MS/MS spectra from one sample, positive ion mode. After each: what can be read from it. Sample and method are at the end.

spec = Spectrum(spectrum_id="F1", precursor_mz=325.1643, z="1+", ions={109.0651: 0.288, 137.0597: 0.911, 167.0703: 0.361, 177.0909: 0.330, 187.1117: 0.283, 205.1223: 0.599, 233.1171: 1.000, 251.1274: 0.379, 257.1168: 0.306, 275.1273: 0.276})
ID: Likely formula C17H24O6 ([M+H]+, ion C17H25O6+). RT = 7.9 min.
Peaks: 109.0651: C7H9O+; 137.0597: C8H9O2+; 167.0703: C9H11O3+; 177.0909: C11H13O2+; 187.1117: C13H15O+; 205.1223: C13H17O2+; 233.1171: C14H17O3+ (C3H8O3 lost); 251.1274: C14H19O4+ (C3H6O2 lost); 257.1168: C16H17O3+ (CH8O3 lost); 275.1273: C16H19O4+ (CH6O2 lost)

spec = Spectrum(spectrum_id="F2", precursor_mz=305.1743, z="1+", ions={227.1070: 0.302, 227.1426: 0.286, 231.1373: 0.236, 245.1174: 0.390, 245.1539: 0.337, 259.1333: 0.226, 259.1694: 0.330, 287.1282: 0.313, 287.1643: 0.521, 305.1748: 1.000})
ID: Composition C18H25O4+; not identified further. RT = 7.9 min.
Peaks: 227.1070: C15H15O2+ (C3H10O2 lost); 227.1426: C16H19O+ (C2H6O3 lost); 231.1373: C15H19O2+ (C3H6O2 lost); 245.1174: C15H17O3+ (C3H8O lost); 245.1539: C16H21O2+ (C2H4O2 lost); 259.1333: C16H19O3+ (C2H6O lost); 259.1694: C17H23O2+ (CH2O2 lost); 287.1643: C18H23O3+ (H2O lost); 305.1748: C18H25O4+ (precursor)

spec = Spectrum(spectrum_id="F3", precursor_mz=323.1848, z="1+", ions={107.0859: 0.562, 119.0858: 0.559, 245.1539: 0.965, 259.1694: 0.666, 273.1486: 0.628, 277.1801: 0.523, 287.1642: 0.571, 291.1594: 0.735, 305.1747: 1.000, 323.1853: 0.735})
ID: Likely formula C18H26O5 ([M+H]+, ion C18H27O5+). RT = 8.0 min.
Peaks: 107.0859: C8H11+; 119.0858: C9H11+; 245.1539: C16H21O2+ (C2H6O3 lost); 259.1694: C17H23O2+ (CH2O2 + H2O lost); 273.1486: C17H21O3+ (CH6O2 lost); 277.1801: C17H25O3+ (CH2O2 lost); 287.1642: C18H23O3+ (2 H2O lost); 291.1594: C17H23O4+ (CH4O lost); 305.1747: C18H25O4+ (H2O lost); 323.1853: C18H27O5+ (precursor)

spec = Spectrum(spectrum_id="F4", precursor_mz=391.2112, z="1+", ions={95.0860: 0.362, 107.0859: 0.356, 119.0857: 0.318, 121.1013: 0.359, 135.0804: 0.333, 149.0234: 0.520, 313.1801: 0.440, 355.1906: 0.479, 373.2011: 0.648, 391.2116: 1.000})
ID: Composition C22H31O6+; not identified further. RT = 8.0 min.
Peaks: 95.0860: C7H11+; 107.0859: C8H11+; 119.0857: C9H11+; 149.0234: C8H5O3+; 313.1801: C20H25O3+ (C2H6O3 lost); 355.1906: C22H27O4+ (2 H2O lost); 373.2011: C22H29O5+ (H2O lost); 391.2116: C22H31O6+ (precursor)

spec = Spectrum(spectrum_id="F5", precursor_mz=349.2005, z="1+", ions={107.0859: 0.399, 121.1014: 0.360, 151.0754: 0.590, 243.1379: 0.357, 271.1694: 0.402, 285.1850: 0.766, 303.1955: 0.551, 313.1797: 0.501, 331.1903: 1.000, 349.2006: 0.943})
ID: Likely formula C20H28O5 ([M+H]+, ion C20H29O5+). RT = 8.0 min.
Peaks: 107.0859: C8H11+; 151.0754: C9H11O2+; 243.1379: C16H19O2+; 271.1694: C18H23O2+ (C2H6O3 lost); 285.1850: C19H25O2+ (CH2O2 + H2O lost); 303.1955: C19H27O3+ (CH2O2 lost); 313.1797: C20H25O3+ (2 H2O lost); 331.1903: C20H27O4+ (H2O lost); 349.2006: C20H29O5+ (precursor)

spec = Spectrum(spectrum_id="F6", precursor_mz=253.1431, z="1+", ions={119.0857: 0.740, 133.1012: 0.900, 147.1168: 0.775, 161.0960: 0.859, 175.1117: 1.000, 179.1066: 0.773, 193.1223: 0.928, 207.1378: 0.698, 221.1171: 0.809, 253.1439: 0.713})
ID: Composition C14H21O4+; not identified further. RT = 8.0 min.
Peaks: 119.0857: C9H11+; 147.1168: C11H15+; 161.0960: C11H13O+ (C3H8O3 lost); 175.1117: C12H15O+ (C2H6O3 lost); 179.1066: C11H15O2+ (C3H6O2 lost); 193.1223: C12H17O2+ (C2H4O2 lost); 207.1378: C13H19O2+ (CH2O2 lost); 221.1171: C13H17O3+ (CH4O lost); 253.1439: C14H21O4+ (precursor)

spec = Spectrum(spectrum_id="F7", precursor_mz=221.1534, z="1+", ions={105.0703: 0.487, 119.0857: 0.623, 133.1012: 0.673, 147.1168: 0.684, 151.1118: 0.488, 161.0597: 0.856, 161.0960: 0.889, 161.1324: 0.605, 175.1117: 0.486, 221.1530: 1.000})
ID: Composition C14H21O2+; not identified further. RT = 8.0 min.
Peaks: 105.0703: C8H9+; 119.0857: C9H11+; 147.1168: C11H15+ (C3H6O2 lost); 151.1118: C10H15O+ (C4H6O lost); 161.0960: C11H13O+ (C3H8O lost); 161.1324: C12H17+ (C2H4O2 lost); 175.1117: C12H15O+ (C2H6O lost); 221.1530: C14H21O2+ (precursor)

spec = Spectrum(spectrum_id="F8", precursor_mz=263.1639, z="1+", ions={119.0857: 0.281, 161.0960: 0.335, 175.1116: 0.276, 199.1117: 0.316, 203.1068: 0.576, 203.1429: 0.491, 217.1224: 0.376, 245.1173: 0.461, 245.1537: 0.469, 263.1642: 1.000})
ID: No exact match. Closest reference: Damsin, C=C1C(=O)OC2C1CCC(C)C1CCC(=O)C12C ([M+H]+ 249.1485), shifted by +14.0157 (+CH2). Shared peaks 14, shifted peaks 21. Ion C16H23O3+, neutral C16H22O3. The link is tentative. RT = 8.1 min.
Peaks: 119.0857: C9H11+; 161.0960: C11H13O+; 175.1116: C12H15O+ (C4H8O2 lost); 203.1068: C13H15O2+ (C3H8O lost); 203.1429: C14H19O+ (C2H4O2 lost); 245.1537: C16H21O2+ (H2O lost); 263.1642: C16H23O3+ (precursor)

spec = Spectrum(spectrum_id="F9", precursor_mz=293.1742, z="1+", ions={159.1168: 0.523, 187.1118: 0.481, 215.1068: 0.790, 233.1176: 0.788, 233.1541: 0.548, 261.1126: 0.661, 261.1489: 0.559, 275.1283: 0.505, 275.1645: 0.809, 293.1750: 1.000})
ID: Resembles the [M+H]+ spectrum of parthenolide (C=C1C(=O)OC2C1CCC(C)=CCCC1(C)OC21, m/z 249.1485); the precursor differs by +C2H4O. 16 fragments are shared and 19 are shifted. Likely C17H24O4, observed as [M+H]+. Treat the relationship as a lead only. RT = 8.1 min.
Peaks: 159.1168: C12H15+; 187.1118: C13H15O+; 215.1068: C14H15O2+ (C3H10O2 lost); 233.1176: C14H17O3+ (C3H8O lost); 233.1541: C15H21O2+ (C2H4O2 lost); 275.1645: C17H23O3+ (H2O lost); 293.1750: C17H25O4+ (precursor)

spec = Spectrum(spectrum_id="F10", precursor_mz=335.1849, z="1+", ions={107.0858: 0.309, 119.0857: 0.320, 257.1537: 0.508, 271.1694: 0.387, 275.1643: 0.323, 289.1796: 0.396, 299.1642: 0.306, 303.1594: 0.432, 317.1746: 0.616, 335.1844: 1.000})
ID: Composition C19H27O5+; not identified further. RT = 8.2 min.
Peaks: 107.0858: C8H11+; 119.0857: C9H11+; 257.1537: C17H21O2+ (C2H6O3 lost); 271.1694: C18H23O2+ (CH2O2 + H2O lost); 275.1643: C17H23O3+ (C2H4O2 lost); 289.1796: C18H25O3+ (CH2O2 lost); 299.1642: C19H23O3+ (2 H2O lost); 303.1594: C18H23O4+ (CH4O lost); 317.1746: C19H25O4+ (H2O lost); 335.1844: C19H27O5+ (precursor)

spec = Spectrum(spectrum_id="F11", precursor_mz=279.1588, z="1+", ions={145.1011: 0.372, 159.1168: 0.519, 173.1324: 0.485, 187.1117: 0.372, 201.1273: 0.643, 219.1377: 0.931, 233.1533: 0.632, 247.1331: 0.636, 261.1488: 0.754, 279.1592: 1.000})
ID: Likely formula C16H22O4 ([M+H]+, ion C16H23O4+). RT = 8.2 min.
Peaks: 145.1011: C11H13+; 159.1168: C12H15+; 173.1324: C13H17+; 187.1117: C13H15O+ (C3H8O3 lost); 201.1273: C14H17O+ (C2H6O3 lost); 219.1377: C14H19O2+ (C2H4O2 lost); 233.1533: C15H21O2+ (CH2O2 lost); 247.1331: C15H19O3+ (CH4O lost); 261.1488: C16H21O3+ (H2O lost); 279.1592: C16H23O4+ (precursor)

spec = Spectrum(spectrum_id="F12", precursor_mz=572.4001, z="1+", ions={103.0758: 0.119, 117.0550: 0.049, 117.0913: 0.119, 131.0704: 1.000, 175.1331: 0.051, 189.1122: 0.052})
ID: Likely formula C27H54O11 ([M+NH4]+, ion C27H58NO11+). RT = 8.4 min.
Possible structures for C27H54O11 [M+NH4]+ (probability): CC(O)COC(C)COC(C)COC(C)COC(C)COC(C)COC(C)COC(C)COC(C)C(=O)O (in silico) (0.21); CC(O)COC(C)COC(C)COC(C)C(=O)OC(C)COC(C)COC(C)COC(C)COC(C)CO (0.06); CC(O)COC(C)COC(C)COC(C)COC(C)COC(C)COC(C)COC(C)COCCC(=O)O (0.04); something else (0.69)
Peaks: 103.0758: C5H11O2+; 117.0550: C5H9O3+; 117.0913: C6H13O2+; 131.0704: C6H11O3+; 175.1331: C9H19O3+; 189.1122: C9H17O4+

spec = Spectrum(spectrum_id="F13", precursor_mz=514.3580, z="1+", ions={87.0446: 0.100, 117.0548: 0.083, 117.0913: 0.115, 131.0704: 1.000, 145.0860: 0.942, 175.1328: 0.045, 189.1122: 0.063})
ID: Likely formula C24H48O10 ([M+NH4]+, ion C24H52NO10+). RT = 8.4 min.
Peaks: 87.0446: C4H7O2+; 117.0548: C5H9O3+; 117.0913: C6H13O2+; 131.0704: C6H11O3+; 145.0860: C7H13O3+; 175.1328: C9H19O3+; 189.1122: C9H17O4+

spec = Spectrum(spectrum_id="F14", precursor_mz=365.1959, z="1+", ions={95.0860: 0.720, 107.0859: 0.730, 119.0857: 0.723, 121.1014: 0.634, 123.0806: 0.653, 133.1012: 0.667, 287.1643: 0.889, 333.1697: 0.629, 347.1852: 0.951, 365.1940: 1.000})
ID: Composition C20H29O6+; not identified further. RT = 8.5 min.
Peaks: 95.0860: C7H11+; 107.0859: C8H11+; 119.0857: C9H11+; 123.0806: C8H11O+; 287.1643: C18H23O3+ (C2H6O3 lost); 333.1697: C19H25O5+ (CH4O lost); 347.1852: C20H27O5+ (H2O lost); 365.1940: C20H29O6+ (precursor)

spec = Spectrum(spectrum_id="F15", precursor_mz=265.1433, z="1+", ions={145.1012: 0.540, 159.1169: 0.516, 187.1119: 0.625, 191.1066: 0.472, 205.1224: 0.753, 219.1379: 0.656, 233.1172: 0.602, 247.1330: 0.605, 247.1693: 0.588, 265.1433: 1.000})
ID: Composition C15H21O4+; not identified further. RT = 8.6 min.
Peaks: 145.1012: C11H13+; 159.1169: C12H15+; 187.1119: C13H15O+ (C2H6O3 lost); 191.1066: C12H15O2+ (C3H6O2 lost); 205.1224: C13H17O2+ (C2H4O2 lost); 219.1379: C14H19O2+ (CH2O2 lost); 233.1172: C14H17O3+ (CH4O lost); 247.1330: C15H19O3+ (H2O lost); 265.1433: C15H21O4+ (precursor)

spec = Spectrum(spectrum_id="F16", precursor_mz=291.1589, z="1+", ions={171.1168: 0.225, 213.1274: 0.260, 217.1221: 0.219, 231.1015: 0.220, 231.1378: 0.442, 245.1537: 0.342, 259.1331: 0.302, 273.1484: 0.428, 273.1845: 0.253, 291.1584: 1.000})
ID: Composition C17H23O4+; not identified further. RT = 8.6 min.
Peaks: 171.1168: C13H15+; 213.1274: C15H17O+ (C2H6O3 lost); 217.1221: C14H17O2+ (C3H6O2 lost); 231.1015: C14H15O3+ (C3H8O lost); 231.1378: C15H19O2+ (C2H4O2 lost); 245.1537: C16H21O2+ (CH2O2 lost); 259.1331: C16H19O3+ (CH4O lost); 273.1484: C17H21O3+ (H2O lost); 291.1584: C17H23O4+ (precursor)

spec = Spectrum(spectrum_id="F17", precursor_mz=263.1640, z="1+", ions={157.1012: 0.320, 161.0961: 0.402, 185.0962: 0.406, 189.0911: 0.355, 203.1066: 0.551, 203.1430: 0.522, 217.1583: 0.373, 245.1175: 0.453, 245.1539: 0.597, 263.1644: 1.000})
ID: Composition C16H23O3+; not identified further. RT = 8.6 min.
Peaks: 157.1012: C12H13+; 161.0961: C11H13O+; 185.0962: C13H13O+ (C3H10O2 lost); 189.0911: C12H13O2+ (C4H10O lost); 203.1066: C13H15O2+ (C3H8O lost); 203.1430: C14H19O+ (C2H4O2 lost); 217.1583: C15H21O+ (CH2O2 lost); 245.1539: C16H21O2+ (H2O lost); 263.1644: C16H23O3+ (precursor)

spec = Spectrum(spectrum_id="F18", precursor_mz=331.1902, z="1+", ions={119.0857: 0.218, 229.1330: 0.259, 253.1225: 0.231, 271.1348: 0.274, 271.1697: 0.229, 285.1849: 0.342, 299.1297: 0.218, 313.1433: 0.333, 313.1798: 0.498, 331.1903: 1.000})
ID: Composition C20H27O4+; not identified further. RT = 8.7 min.
Peaks: 119.0857: C9H11+; 253.1225: C17H17O2+ (C3H10O2 lost); 271.1697: C18H23O2+ (C2H4O2 lost); 285.1849: C19H25O2+ (CH2O2 lost); 313.1798: C20H25O3+ (H2O lost); 331.1903: C20H27O4+ (precursor)

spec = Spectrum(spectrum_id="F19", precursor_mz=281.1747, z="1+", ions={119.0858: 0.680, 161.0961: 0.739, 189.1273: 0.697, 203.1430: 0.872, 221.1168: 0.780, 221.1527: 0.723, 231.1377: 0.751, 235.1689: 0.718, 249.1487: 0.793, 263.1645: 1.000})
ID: Composition C16H25O4+; not identified further. RT = 8.7 min.
Peaks: 119.0858: C9H11+; 161.0961: C11H13O+; 189.1273: C13H17O+ (C3H8O3 lost); 203.1430: C14H19O+ (C2H6O3 lost); 221.1168: C13H17O3+ (C3H8O lost); 231.1377: C15H19O2+ (CH6O2 lost); 235.1689: C15H23O2+ (CH2O2 lost); 249.1487: C15H21O3+ (CH4O lost); 263.1645: C16H23O3+ (H2O lost)

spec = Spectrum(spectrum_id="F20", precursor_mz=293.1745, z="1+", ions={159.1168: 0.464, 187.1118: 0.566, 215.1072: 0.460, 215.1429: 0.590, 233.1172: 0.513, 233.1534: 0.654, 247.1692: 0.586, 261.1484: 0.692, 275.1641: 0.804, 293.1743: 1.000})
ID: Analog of parthenolide (C=C1C(=O)OC2C1CCC(C)=CCCC1(C)OC21); mass difference +44.0262, +C2H4O. (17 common, 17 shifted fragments) Likely C17H24O4, observed as [M+H]+. Treat the relationship as a lead only. RT = 8.7 min.
Peaks: 159.1168: C12H15+; 187.1118: C13H15O+; 215.1072: C14H15O2+ (C3H10O2 lost); 215.1429: C15H19O+ (C2H6O3 lost); 233.1172: C14H17O3+ (C3H8O lost); 233.1534: C15H21O2+ (C2H4O2 lost); 247.1692: C16H23O2+ (CH2O2 lost); 275.1641: C17H23O3+ (H2O lost); 293.1743: C17H25O4+ (precursor)

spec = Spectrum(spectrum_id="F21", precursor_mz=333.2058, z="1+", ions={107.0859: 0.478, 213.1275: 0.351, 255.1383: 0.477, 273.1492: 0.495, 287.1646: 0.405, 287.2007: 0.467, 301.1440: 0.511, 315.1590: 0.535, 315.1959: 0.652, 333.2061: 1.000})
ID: Composition C20H29O4+; not identified further. RT = 8.8 min.
Peaks: 107.0859: C8H11+; 213.1275: C15H17O+; 255.1383: C17H19O2+ (C3H10O2 lost); 273.1492: C17H21O3+ (C3H8O lost); 287.1646: C18H23O3+ (C2H6O lost); 287.2007: C19H27O2+ (CH2O2 lost); 315.1959: C20H27O3+ (H2O lost); 333.2061: C20H29O4+ (precursor)

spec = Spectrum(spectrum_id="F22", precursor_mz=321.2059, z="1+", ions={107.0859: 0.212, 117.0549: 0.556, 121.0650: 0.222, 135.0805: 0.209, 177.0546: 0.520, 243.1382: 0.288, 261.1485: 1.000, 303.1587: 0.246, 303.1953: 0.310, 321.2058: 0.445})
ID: Composition C19H29O4+; not identified further. RT = 8.8 min.
Peaks: 107.0859: C8H11+; 117.0549: C5H9O3+; 121.0650: C8H9O+; 177.0546: C10H9O3+; 243.1382: C16H19O2+ (C3H10O2 lost); 261.1485: C16H21O3+ (C3H8O lost); 303.1953: C19H27O3+ (H2O lost); 321.2058: C19H29O4+ (precursor)

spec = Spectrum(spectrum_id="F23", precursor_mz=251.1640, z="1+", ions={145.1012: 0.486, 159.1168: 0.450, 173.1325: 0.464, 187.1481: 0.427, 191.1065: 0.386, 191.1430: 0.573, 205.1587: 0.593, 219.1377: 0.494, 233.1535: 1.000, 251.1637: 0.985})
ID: Likely formula C15H22O3 ([M+H]+, ion C15H23O3+). RT = 8.9 min.
Peaks: 145.1012: C11H13+; 159.1168: C12H15+ (C3H8O3 lost); 173.1325: C13H17+ (C2H6O3 lost); 187.1481: C14H19+ (CH2O2 + H2O lost); 191.1065: C12H15O2+ (C3H8O lost); 191.1430: C13H19O+ (C2H4O2 lost); 205.1587: C14H21O+ (CH2O2 lost); 219.1377: C14H19O2+ (CH4O lost); 233.1535: C15H21O2+ (H2O lost); 251.1637: C15H23O3+ (precursor)

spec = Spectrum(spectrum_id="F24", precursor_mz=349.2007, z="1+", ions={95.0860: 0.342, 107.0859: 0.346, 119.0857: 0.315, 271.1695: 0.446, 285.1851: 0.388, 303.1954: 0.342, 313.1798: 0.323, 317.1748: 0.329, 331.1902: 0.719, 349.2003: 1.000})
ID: Composition C20H29O5+; not identified further. RT = 8.9 min.
Peaks: 95.0860: C7H11+; 107.0859: C8H11+; 119.0857: C9H11+; 271.1695: C18H23O2+ (C2H6O3 lost); 285.1851: C19H25O2+ (CH2O2 + H2O lost); 303.1954: C19H27O3+ (CH2O2 lost); 313.1798: C20H25O3+ (2 H2O lost); 317.1748: C19H25O4+ (CH4O lost); 331.1902: C20H27O4+ (H2O lost); 349.2003: C20H29O5+ (precursor)

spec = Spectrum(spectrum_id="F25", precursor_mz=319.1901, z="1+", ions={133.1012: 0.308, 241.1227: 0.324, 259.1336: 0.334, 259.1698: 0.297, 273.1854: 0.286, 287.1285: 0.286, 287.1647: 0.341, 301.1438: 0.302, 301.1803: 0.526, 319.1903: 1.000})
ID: Composition C19H27O4+; not identified further. RT = 8.9 min.
Peaks: 241.1227: C16H17O2+ (C3H10O2 lost); 259.1336: C16H19O3+ (C3H8O lost); 259.1698: C17H23O2+ (C2H4O2 lost); 273.1854: C18H25O2+ (CH2O2 lost); 287.1647: C18H23O3+ (CH4O lost); 301.1803: C19H25O3+ (H2O lost); 319.1903: C19H27O4+ (precursor)

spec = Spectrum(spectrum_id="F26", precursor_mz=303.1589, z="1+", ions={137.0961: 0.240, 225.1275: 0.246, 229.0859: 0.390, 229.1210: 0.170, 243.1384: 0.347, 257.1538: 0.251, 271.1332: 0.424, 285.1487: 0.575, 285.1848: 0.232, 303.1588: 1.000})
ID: Composition C18H23O4+; not identified further. RT = 9.1 min.
Peaks: 137.0961: C9H13O+; 225.1275: C16H17O+ (C2H6O3 lost); 229.0859: C14H13O3+ (C4H10O lost); 243.1384: C16H19O2+ (C2H4O2 lost); 257.1538: C17H21O2+ (CH2O2 lost); 271.1332: C17H19O3+ (CH4O lost); 285.1487: C18H21O3+ (H2O lost); 303.1588: C18H23O4+ (precursor)

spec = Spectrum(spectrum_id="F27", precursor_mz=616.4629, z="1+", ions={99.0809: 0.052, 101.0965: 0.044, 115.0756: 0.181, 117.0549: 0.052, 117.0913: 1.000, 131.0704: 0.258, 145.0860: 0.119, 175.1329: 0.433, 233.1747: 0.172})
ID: PPG (10), CC(O)COC(C)COC(C)COC(C)COC(C)COC(C)COC(C)COC(C)COC(C)COC(C)CO or a close isomer (C30H62O11, [M+NH4]+). Likely class: Organooxygen compounds. RT = 9.1 min.
Possible structures for C30H62O11 [M+NH4]+ (probability): PPG (10), CC(O)COC(C)COC(C)COC(C)COC(C)COC(C)COC(C)COC(C)COC(C)COC(C)CO (0.47); CC(O)COC(C)COC(C)COC(C)COC(C)COCC(C)OCC(C)OCC(C)OCC(C)OCC(C)O (0.10); something else (0.43)
Peaks: 99.0809: C6H11O+; 101.0965: C6H13O+; 115.0756: C6H11O2+; 117.0549: C5H9O3+; 117.0913: C6H13O2+; 131.0704: C6H11O3+; 145.0860: C7H13O3+; 175.1329: C9H19O3+; 233.1747: C12H25O4+

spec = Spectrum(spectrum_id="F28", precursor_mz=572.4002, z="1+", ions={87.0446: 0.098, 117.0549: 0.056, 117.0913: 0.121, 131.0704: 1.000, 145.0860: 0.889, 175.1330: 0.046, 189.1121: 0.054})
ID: Likely formula C27H54O11 ([M+NH4]+, ion C27H58NO11+). RT = 9.1 min.
Peaks: 87.0446: C4H7O2+; 117.0549: C5H9O3+; 117.0913: C6H13O2+; 131.0704: C6H11O3+; 145.0860: C7H13O3+; 175.1330: C9H19O3+; 189.1121: C9H17O4+

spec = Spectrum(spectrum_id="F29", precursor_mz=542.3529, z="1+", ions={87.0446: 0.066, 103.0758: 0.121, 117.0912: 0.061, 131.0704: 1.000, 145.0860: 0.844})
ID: Likely formula C25H48O11 ([M+NH4]+, ion C25H52NO11+). RT = 9.1 min.
Peaks: 87.0446: C4H7O2+; 103.0758: C5H11O2+; 117.0912: C6H13O2+; 131.0704: C6H11O3+; 145.0860: C7H13O3+

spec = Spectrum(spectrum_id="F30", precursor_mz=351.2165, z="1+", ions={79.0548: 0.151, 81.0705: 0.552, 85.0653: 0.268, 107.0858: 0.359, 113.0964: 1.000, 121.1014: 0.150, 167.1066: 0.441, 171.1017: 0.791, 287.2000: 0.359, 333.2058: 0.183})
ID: Composition C20H31O5+; not identified further. RT = 9.2 min.
Peaks: 79.0548: C6H7+; 81.0705: C6H9+; 85.0653: C5H9O+; 107.0858: C8H11+; 113.0964: C7H13O+; 167.1066: C10H15O2+; 171.1017: C9H15O3+; 287.2000: C19H27O2+ (CH2O2 + H2O lost); 333.2058: C20H29O4+ (H2O lost)

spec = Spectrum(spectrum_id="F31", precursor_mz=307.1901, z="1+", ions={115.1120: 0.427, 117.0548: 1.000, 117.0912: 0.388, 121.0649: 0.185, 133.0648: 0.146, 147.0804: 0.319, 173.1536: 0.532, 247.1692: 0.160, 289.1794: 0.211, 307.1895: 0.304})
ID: Composition C18H27O4+; not identified further. RT = 9.2 min.
Peaks: 115.1120: C7H15O+; 117.0548: C5H9O3+; 117.0912: C6H13O2+; 121.0649: C8H9O+; 133.0648: C9H9O+; 147.0804: C10H11O+; 173.1536: C10H21O2+; 247.1692: C16H23O2+ (C2H4O2 lost); 289.1794: C18H25O3+ (H2O lost); 307.1895: C18H27O4+ (precursor)

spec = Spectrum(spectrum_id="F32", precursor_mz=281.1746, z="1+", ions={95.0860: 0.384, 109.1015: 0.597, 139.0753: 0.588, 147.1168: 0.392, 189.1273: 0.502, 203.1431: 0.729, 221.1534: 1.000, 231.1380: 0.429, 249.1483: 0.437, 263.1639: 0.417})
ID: Likely formula C16H24O4 ([M+H]+, ion C16H25O4+). RT = 9.2 min.
Peaks: 95.0860: C7H11+; 109.1015: C8H13+; 139.0753: C8H11O2+; 147.1168: C11H15+; 189.1273: C13H17O+ (C3H8O3 lost); 203.1431: C14H19O+ (C2H6O3 lost); 221.1534: C14H21O2+ (C2H4O2 lost); 231.1380: C15H19O2+ (CH6O2 lost); 249.1483: C15H21O3+ (CH4O lost); 263.1639: C16H23O3+ (H2O lost)

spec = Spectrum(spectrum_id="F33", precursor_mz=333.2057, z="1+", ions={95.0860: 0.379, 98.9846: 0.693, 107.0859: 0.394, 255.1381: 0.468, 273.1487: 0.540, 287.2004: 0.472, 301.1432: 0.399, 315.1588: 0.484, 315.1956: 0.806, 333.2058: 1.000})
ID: Composition C20H29O4+; not identified further. RT = 9.3 min.
Peaks: 95.0860: C7H11+; 107.0859: C8H11+; 255.1381: C17H19O2+ (C3H10O2 lost); 273.1487: C17H21O3+ (C3H8O lost); 287.2004: C19H27O2+ (CH2O2 lost); 315.1956: C20H27O3+ (H2O lost); 333.2058: C20H29O4+ (precursor)

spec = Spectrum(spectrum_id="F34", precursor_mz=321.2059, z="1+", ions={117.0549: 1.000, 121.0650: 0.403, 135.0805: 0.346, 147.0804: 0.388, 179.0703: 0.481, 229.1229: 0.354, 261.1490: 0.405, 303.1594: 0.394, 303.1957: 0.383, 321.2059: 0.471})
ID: Composition C19H29O4+; not identified further. RT = 9.3 min.
Possible structures for C19H28O4 [M+H]+ (probability): 3-HYDROXY-4-(SUCCIN-2-YL)-CARYOLANE delta-LACTONE, CC12CCC3C(CC3(C)C)C3(C1)OC(=O)CC(C(=O)O)C3CC2 (0.08); CC1(C(=O)O)CCCC2(C)C3CCC4(O)CC3(CCC12)CC4=O (0.04); COC(=O)C1(C)CCCC2(C)C1CCC1(C)C(=O)C(O)=CCC12 (0.03); something else (0.85)
Peaks: 117.0549: C5H9O3+; 121.0650: C8H9O+; 147.0804: C10H11O+; 179.0703: C10H11O3+; 261.1490: C16H21O3+ (C3H8O lost); 303.1957: C19H27O3+ (H2O lost); 321.2059: C19H29O4+ (precursor)

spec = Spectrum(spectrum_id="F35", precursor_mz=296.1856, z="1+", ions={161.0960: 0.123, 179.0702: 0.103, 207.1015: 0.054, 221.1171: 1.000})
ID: Likely formula C16H22O4 ([M+NH4]+, ion C16H26NO4+). Likely class: Benzene and substituted derivatives. RT = 9.3 min.
Peaks: 161.0960: C11H13O+; 179.0702: C10H11O3+; 207.1015: C12H15O3+ (C4H11NO lost); 221.1171: C13H17O3+ (C3H9NO lost)

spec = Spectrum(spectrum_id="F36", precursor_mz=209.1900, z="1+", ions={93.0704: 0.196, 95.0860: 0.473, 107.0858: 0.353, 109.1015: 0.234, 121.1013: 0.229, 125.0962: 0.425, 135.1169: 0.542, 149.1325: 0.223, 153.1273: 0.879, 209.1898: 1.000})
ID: Composition C14H25O+; not identified further. RT = 9.4 min.
Peaks: 93.0704: C7H9+; 95.0860: C7H11+; 107.0858: C8H11+; 109.1015: C8H13+; 125.0962: C8H13O+ (C6H12 lost); 135.1169: C10H15+ (C4H10O lost); 149.1325: C11H17+ (C3H8O lost); 153.1273: C10H17O+ (C4H8 lost); 209.1898: C14H25O+ (precursor)

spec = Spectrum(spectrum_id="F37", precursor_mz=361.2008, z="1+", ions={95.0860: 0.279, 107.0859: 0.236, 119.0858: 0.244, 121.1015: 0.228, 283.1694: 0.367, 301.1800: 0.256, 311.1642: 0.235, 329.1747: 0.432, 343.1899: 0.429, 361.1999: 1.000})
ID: Composition C21H29O5+; not identified further. RT = 9.4 min.
Peaks: 95.0860: C7H11+; 107.0859: C8H11+; 119.0858: C9H11+; 283.1694: C19H23O2+ (C2H6O3 lost); 301.1800: C19H25O3+ (C2H4O2 lost); 311.1642: C20H23O3+ (CH6O2 lost); 329.1747: C20H25O4+ (CH4O lost); 343.1899: C21H27O4+ (H2O lost); 361.1999: C21H29O5+ (precursor)

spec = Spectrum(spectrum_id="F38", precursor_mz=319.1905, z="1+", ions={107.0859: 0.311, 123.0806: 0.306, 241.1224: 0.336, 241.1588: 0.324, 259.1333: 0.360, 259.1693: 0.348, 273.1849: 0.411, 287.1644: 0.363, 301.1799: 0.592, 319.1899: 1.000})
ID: Composition C19H27O4+; not identified further. RT = 9.4 min.
Peaks: 107.0859: C8H11+; 123.0806: C8H11O+; 241.1224: C16H17O2+ (C3H10O2 lost); 241.1588: C17H21O+ (C2H6O3 lost); 259.1333: C16H19O3+ (C3H8O lost); 259.1693: C17H23O2+ (C2H4O2 lost); 273.1849: C18H25O2+ (CH2O2 lost); 287.1644: C18H23O3+ (CH4O lost); 301.1799: C19H25O3+ (H2O lost); 319.1899: C19H27O4+ (precursor)

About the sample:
Source given for the study: environmental samples
Mass spectrometer: Q Exactive
Preparation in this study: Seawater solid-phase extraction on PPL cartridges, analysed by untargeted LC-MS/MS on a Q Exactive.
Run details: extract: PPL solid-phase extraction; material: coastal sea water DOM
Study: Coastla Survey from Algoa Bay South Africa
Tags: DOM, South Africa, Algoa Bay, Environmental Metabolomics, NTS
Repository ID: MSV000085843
